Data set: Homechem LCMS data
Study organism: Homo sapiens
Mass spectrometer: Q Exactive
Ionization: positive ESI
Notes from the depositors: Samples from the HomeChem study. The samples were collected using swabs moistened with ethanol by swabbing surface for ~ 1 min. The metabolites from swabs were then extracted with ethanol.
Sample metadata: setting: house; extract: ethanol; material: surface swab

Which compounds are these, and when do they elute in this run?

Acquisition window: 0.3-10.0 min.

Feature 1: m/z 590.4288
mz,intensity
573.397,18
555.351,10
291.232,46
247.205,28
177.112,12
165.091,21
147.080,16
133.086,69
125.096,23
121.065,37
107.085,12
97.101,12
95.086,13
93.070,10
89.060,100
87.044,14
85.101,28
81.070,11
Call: Level 3: related to the [M+NH4]+ ion of Nonoxynol-9, CCCCCCCCCc1ccc(OCCOCCOCCOCCOCCOCCOCCOCCOCCO)cc1, with -C2H4O (-44.0262 Da). So [M+NH4]+ of C31H56O9. Treat the relationship as a lead only. It comes off at 6.4 min.
Peak formulas, by exact mass: 85.101 C6H13+; 87.044 C4H7O2+; 93.070 C7H9+; 121.065 C8H9O+; 147.080 C10H11O+; 165.091 C10H13O2+; 247.205 C17H27O+; 291.232 C19H31O2+; 573.397 C31H57O9+

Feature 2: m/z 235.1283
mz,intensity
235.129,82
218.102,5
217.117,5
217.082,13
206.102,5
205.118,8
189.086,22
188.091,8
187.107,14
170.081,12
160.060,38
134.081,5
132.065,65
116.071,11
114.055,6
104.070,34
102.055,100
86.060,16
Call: Ion formula C9H19N2O5+; adduct and structure open. It comes off at 0.4 min.
Peak formulas, by exact mass: 86.060 C4H8NO+; 102.055 C4H8NO2+; 104.070 C4H10NO2+; 114.055 C5H8NO2+; 116.071 C5H10NO2+; 132.065 C5H10NO3+; 134.081 C5H12NO3+; 160.060 C6H10NO4+; 170.081 C8H12NO3+; 187.107 C8H15N2O3+; 188.091 C8H14NO4+; 189.086 C7H13N2O4+; 205.118 C8H17N2O4+; 206.102 C8H16NO5+; 217.117 C9H17N2O4+; 218.102 C9H16NO5+; 235.129 C9H19N2O5+ (precursor)

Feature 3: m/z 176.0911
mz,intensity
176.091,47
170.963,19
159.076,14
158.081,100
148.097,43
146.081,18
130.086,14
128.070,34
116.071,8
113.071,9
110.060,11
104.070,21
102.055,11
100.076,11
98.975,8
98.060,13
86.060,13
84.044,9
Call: Best ion formula, uncertain: C7H14NO4+. It comes off at 0.3 min.
Peak formulas, by exact mass: 84.044 C4H6NO+; 86.060 C4H8NO+; 98.060 C5H8NO+; 100.076 C5H10NO+; 102.055 C4H8NO2+; 104.070 C4H10NO2+; 110.060 C6H8NO+; 116.071 C5H10NO2+; 128.070 C6H10NO2+; 130.086 C6H12NO2+; 146.081 C6H12NO3+; 148.097 C6H14NO3+; 158.081 C7H12NO3+; 176.091 C7H14NO4+ (precursor)

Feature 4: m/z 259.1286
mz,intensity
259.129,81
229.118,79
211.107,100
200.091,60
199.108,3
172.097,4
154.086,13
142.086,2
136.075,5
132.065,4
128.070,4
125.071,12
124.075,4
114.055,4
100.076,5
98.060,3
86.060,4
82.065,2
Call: Best ion formula, uncertain: C11H19N2O5+. It comes off at 0.4 min.
Peak formulas, by exact mass: 86.060 C4H8NO+; 100.076 C5H10NO+; 114.055 C5H8NO2+; 124.075 C7H10NO+; 125.071 C6H9N2O+; 136.075 C8H10NO+; 154.086 C8H12NO2+; 200.091 C9H14NO4+; 211.107 C10H15N2O3+; 229.118 C10H17N2O4+; 259.129 C11H19N2O5+ (precursor)

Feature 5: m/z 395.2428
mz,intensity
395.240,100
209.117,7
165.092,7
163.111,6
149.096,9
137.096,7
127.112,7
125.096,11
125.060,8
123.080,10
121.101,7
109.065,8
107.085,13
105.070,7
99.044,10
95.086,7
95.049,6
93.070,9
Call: Best ion formula, uncertain: C22H35O6+. It comes off at 3.8 min.
Peak formulas, by exact mass: 93.070 C7H9+; 95.049 C6H7O+; 95.086 C7H11+; 99.044 C5H7O2+; 105.070 C8H9+; 107.085 C8H11+; 109.065 C7H9O+; 125.060 C7H9O2+; 127.112 C8H15O+; 137.096 C9H13O+; 149.096 C10H13O+; 163.111 C11H15O+; 165.092 C10H13O2+; 209.117 C12H17O3+; 395.240 C22H35O6+ (precursor)

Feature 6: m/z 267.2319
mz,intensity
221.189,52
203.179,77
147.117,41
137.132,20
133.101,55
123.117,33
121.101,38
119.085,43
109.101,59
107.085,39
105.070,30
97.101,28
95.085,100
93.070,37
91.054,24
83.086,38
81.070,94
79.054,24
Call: Ion formula C17H31O2+; adduct and structure open. It comes off at 5.8 min.
Peak formulas, by exact mass: 79.054 C6H7+; 81.070 C6H9+; 83.086 C6H11+; 91.054 C7H7+; 93.070 C7H9+; 95.085 C7H11+; 97.101 C7H13+; 105.070 C8H9+; 107.085 C8H11+; 109.101 C8H13+; 119.085 C9H11+; 123.117 C9H15+; 133.101 C10H13+; 137.132 C10H17+; 203.179 C15H23+; 221.189 C15H25O+

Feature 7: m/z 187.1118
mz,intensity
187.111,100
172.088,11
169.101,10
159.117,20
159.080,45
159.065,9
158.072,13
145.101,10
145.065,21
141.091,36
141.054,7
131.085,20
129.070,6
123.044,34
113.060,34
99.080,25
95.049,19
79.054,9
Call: Ion formula C13H15O+; adduct and structure open. It comes off at 2.5 min.
Peak formulas, by exact mass: 79.054 C6H7+; 95.049 C6H7O+; 99.080 C6H11O+; 129.070 C10H9+; 131.085 C10H11+; 145.065 C10H9O+; 145.101 C11H13+; 158.072 C11H10O+•; 159.080 C11H11O+; 159.117 C12H15+; 169.101 C13H13+; 172.088 C12H12O+•; 187.111 C13H15O+ (precursor)

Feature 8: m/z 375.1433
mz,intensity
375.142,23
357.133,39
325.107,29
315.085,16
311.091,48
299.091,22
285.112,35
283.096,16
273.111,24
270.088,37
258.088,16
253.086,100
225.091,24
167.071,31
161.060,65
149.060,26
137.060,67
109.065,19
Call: Ion C20H23O7+, likely [M+H]+ of C20H22O7; structure open. It comes off at 3.2 min.
Peak formulas, by exact mass: 109.065 C7H9O+; 137.060 C8H9O2+; 149.060 C9H9O2+; 161.060 C10H9O2+; 167.071 C9H11O3+; 225.091 C15H13O2+; 253.086 C16H13O3+; 258.088 C15H14O4+•; 270.088 C16H14O4+•; 273.111 C16H17O4+; 283.096 C17H15O4+; 285.112 C17H17O4+; 299.091 C17H15O5+; 311.091 C18H15O5+; 315.085 C17H15O6+; 325.107 C19H17O5+; 357.133 C20H21O6+; 375.142 C20H23O7+ (precursor)

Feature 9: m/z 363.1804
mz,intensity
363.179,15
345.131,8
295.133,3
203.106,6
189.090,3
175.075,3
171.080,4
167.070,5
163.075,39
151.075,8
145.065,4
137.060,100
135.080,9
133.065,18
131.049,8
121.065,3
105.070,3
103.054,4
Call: Ion formula C20H27O6+; adduct and structure open. It comes off at 3.0 min.
Peak formulas, by exact mass: 131.049 C9H7O+; 133.065 C9H9O+; 137.060 C8H9O2+; 145.065 C10H9O+; 151.075 C9H11O2+; 163.075 C10H11O2+; 167.070 C9H11O3+; 203.106 C13H15O2+; 363.179 C20H27O6+ (precursor)

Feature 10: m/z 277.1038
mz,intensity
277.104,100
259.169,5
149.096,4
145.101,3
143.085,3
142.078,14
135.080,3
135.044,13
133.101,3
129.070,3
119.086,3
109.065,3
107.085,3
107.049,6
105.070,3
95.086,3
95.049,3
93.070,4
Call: Ion formula C13H18NaO5+; adduct and structure open. Another ion of the same compound would help confirm this. It comes off at 3.5 min.
Peak formulas, by exact mass: 93.070 C7H9+; 95.049 C6H7O+; 95.086 C7H11+; 105.070 C8H9+; 107.049 C7H7O+; 107.085 C8H11+; 109.065 C7H9O+; 119.086 C9H11+; 129.070 C10H9+; 133.101 C10H13+; 135.044 C8H7O2+; 142.078 C11H10+•; 143.085 C11H11+; 145.101 C11H13+; 149.096 C10H13O+; 277.104 C13H18NaO5+ (precursor)

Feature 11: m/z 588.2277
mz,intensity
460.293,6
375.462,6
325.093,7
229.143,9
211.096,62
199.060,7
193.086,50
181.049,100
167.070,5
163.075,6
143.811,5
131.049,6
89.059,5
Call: Ion C26H38NO14+, likely [M+NH4]+ of C26H34O14; structure open. It comes off at 2.7 min.
Peak formulas, by exact mass: 89.059 C4H9O2+; 131.049 C9H7O+; 163.075 C10H11O2+; 167.070 C9H11O3+; 181.049 C9H9O4+; 193.086 C11H13O3+; 199.060 C9H11O5+; 211.096 C11H15O4+; 229.143 C12H21O4+; 325.093 C15H17O8+

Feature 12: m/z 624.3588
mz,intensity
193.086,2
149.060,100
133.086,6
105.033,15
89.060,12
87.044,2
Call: Ion C29H54NO13+, likely [M+NH4]+ of C29H50O13; structure open. It comes off at 4.0 min.
Candidates for C29H50O13 [M+NH4]+, with the chance of each: O=C(OCCOCCOCCOCCOCCOCCOCCOCCOCCOCCOCCO)c1ccccc1 (in silico) 21%; not listed 79%
Peak formulas, by exact mass: 89.060 C4H9O2+; 105.033 C7H5O+; 133.086 C6H13O3+; 149.060 C9H9O2+

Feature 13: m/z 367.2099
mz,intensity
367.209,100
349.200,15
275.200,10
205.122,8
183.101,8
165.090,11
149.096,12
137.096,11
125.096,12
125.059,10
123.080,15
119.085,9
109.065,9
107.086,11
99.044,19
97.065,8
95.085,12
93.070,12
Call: Best ion formula, uncertain: C20H31O6+. It comes off at 3.9 min.
Peak formulas, by exact mass: 93.070 C7H9+; 95.085 C7H11+; 97.065 C6H9O+; 99.044 C5H7O2+; 107.086 C8H11+; 109.065 C7H9O+; 119.085 C9H11+; 125.059 C7H9O2+; 137.096 C9H13O+; 149.096 C10H13O+; 165.090 C10H13O2+; 183.101 C10H15O3+; 205.122 C13H17O2+; 275.200 C18H27O2+; 349.200 C20H29O5+; 367.209 C20H31O6+ (precursor)

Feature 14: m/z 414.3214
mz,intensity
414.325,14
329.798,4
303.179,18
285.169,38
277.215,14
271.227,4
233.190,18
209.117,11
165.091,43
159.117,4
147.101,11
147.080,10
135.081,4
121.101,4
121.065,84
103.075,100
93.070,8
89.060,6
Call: Ion C23H44NO5+, likely [M+NH4]+ of C23H40O5; structure open. Likely class: Benzene and substituted derivatives. It comes off at 6.7 min.
Candidates for C23H40O5 [M+NH4]+, with the chance of each: COCCOCCOCCOCCOc1ccc(C(C)(C)CC(C)(C)C)cc1 (in silico) 22%; not listed 78%
Peak formulas, by exact mass: 93.070 C7H9+; 103.075 C5H11O2+; 121.065 C8H9O+; 147.080 C10H11O+; 147.101 C7H15O3+; 159.117 C12H15+; 165.091 C10H13O2+; 209.117 C12H17O3+; 285.169 C15H25O5+; 414.325 C23H44NO5+ (precursor)

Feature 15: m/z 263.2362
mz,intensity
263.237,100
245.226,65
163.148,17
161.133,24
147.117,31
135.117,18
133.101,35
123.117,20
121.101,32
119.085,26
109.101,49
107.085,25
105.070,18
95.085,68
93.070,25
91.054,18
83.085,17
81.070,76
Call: Ion formula C18H31O+; adduct and structure open. Likely class: Fatty Acyls. It comes off at 6.5 min.
Peak formulas, by exact mass: 81.070 C6H9+; 83.085 C6H11+; 91.054 C7H7+; 93.070 C7H9+; 95.085 C7H11+; 105.070 C8H9+; 107.085 C8H11+; 109.101 C8H13+; 119.085 C9H11+; 123.117 C9H15+; 133.101 C10H13+; 135.117 C10H15+; 147.117 C11H15+; 161.133 C12H17+; 163.148 C12H19+; 245.226 C18H29+; 263.237 C18H31O+ (precursor)

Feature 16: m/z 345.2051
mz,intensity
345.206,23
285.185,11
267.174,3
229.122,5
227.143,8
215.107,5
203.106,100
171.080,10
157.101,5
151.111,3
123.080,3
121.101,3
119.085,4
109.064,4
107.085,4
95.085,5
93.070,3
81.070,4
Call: Ion formula C21H29O4+; adduct and structure open. Likely class: Prenol lipids. It comes off at 5.1 min.
Peak formulas, by exact mass: 81.070 C6H9+; 95.085 C7H11+; 107.085 C8H11+; 119.085 C9H11+; 157.101 C12H13+; 171.080 C12H11O+; 203.106 C13H15O2+; 215.107 C14H15O2+; 227.143 C16H19O+; 229.122 C15H17O2+; 285.185 C19H25O2+; 345.206 C21H29O4+ (precursor)
